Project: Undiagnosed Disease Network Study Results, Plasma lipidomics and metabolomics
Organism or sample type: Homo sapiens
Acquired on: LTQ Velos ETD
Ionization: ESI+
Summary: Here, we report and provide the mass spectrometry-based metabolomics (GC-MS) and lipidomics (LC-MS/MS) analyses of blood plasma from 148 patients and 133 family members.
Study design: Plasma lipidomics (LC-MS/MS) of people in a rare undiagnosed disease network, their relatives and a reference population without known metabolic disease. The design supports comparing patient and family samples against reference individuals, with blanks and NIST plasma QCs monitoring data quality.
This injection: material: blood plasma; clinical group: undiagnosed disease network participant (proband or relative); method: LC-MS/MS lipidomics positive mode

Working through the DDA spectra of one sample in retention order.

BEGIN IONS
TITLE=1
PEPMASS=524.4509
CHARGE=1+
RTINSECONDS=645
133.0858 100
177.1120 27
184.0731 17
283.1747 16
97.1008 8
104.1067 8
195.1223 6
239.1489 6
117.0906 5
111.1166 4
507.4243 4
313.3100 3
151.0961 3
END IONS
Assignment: Likely formula C28H58O7 ([M+NH4]+, ion C28H62NO7+). Estimated probability 0.98.
Annotated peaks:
283.1747 C12H27O7+
239.1489 C10H23O6+
195.1223 C8H19O5+
117.0906 C6H13O2+
111.1166 C8H15+
97.1008 C7H13+
Possible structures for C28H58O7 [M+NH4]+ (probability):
CCCCCCCCCCCCCCCCOCCOCCOCCOCCOCCOCCO, p=0.47
not listed, p=0.53

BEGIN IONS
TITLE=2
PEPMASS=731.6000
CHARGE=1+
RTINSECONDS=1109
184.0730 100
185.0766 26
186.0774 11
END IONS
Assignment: The ion is C41H84N2O6P+. Estimated probability 1.00.
Annotated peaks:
184.0730 C5H15NO4P+

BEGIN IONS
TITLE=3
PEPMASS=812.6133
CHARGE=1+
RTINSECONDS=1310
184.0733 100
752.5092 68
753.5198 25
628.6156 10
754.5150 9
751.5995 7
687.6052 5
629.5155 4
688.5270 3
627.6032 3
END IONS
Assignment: phosphatidylcholine; PC 38:3; C46H86NO8P; [M+H]+. Only the total of carbons and double bonds is known.
Annotated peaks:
751.5995 C45H84O6P+ (loss of CH3NO2)
687.6052 C41H84O5P+
184.0733 C5H15NO4P+
